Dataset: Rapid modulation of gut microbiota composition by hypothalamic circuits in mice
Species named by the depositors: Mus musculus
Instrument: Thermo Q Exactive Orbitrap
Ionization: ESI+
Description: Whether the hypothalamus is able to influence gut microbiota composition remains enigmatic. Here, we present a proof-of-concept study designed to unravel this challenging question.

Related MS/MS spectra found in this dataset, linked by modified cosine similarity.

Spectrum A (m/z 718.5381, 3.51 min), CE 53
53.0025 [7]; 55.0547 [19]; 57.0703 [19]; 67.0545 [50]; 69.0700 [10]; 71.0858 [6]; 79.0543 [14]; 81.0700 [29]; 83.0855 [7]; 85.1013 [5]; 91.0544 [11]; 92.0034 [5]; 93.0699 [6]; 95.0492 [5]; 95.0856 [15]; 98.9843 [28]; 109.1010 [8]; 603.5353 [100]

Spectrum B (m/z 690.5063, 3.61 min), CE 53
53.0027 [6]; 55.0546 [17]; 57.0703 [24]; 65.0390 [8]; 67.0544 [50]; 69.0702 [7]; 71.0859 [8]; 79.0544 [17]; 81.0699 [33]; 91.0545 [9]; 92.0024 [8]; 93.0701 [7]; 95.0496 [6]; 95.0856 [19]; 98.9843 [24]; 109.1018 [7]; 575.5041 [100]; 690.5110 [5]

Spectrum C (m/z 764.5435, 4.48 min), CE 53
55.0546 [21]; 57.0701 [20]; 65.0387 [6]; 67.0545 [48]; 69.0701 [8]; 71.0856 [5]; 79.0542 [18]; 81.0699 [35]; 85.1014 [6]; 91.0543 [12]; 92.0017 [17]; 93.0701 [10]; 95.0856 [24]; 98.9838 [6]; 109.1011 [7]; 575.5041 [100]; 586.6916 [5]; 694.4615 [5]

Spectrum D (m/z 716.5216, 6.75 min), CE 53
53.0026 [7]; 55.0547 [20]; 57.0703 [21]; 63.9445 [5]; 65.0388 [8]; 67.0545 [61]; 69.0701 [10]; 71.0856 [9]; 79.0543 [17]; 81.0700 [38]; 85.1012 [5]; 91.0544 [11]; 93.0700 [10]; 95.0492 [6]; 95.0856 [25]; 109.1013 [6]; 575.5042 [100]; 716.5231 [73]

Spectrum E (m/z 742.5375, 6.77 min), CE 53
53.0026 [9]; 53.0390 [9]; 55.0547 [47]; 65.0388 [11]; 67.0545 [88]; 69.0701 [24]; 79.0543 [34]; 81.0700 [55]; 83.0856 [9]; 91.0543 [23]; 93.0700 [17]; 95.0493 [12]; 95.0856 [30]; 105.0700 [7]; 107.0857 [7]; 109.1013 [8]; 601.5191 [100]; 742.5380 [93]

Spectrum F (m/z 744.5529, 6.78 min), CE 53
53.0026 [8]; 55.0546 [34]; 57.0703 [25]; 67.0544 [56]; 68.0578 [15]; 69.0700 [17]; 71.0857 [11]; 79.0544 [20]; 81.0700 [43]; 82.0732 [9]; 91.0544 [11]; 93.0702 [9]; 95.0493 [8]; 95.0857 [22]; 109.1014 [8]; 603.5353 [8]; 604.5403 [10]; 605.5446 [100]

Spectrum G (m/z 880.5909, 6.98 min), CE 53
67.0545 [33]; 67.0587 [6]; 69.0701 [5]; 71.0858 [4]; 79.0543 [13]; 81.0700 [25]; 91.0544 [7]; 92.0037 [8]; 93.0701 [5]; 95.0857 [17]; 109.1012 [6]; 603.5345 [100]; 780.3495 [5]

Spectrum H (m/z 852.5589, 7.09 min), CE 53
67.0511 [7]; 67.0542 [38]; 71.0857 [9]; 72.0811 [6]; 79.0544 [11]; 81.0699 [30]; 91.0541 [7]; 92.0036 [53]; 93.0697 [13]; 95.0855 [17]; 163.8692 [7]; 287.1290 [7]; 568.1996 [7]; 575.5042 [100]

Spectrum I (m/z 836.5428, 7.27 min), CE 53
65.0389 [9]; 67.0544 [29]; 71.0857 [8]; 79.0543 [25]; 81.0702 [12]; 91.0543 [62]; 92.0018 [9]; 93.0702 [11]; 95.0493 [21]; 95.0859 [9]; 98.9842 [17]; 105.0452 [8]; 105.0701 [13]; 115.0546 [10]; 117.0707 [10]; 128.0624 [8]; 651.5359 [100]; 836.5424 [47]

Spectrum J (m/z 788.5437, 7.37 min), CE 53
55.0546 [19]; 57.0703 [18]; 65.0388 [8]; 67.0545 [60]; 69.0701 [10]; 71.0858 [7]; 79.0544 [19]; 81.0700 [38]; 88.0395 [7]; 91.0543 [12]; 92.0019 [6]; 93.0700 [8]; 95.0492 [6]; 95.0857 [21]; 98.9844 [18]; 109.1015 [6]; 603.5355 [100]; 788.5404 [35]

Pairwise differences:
G vs J: delta m/z 92.0472, +C3H8O3
G vs H: delta m/z 28.0320, +C2H4
J vs A: delta m/z 70.0056, +C3H2O2
I vs J: delta m/z 47.9991, +C4
A vs B: delta m/z 28.0318, +C2H4
D vs B: delta m/z 26.0153, +C2H2
C vs B: delta m/z 74.0372, +C3H6O2
E vs D: delta m/z 26.0158, +C2H2
F vs D: delta m/z 28.0313, +C2H4

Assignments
G: phosphatidylinositol; PI 36:2; C45H83O13P; [M+NH4]+.
J: Fragments are those of a phosphatidylserine. Mass fits PS 36:2, C42H78NO10P, as [M+H]+.
H: Lipid: PI 34:2 (C43H79O13P, [M+NH4]+).
A: Ion formula C39H77NO8P+; adduct and structure open.
I: Fragments are those of a phosphatidylserine. Mass fits PS 40:6, C46H78NO10P, as [M+H]+.
B: Ion formula C37H73NO8P+; adduct and structure open. Estimated probability 0.97.
D: [M+H]+ of PE 34:2, C39H74NO8P (rule-based lipid annotation).
C: Level 3: PG 34:2 | C40H75O10P | [M+NH4]+. Only the total of carbons and double bonds is known.
E: phosphatidylethanolamine; PE 36:3; C41H76NO8P; [M+H]+.
F: Ion formula C41H79NO8P+; adduct and structure open. Estimated probability 0.92.
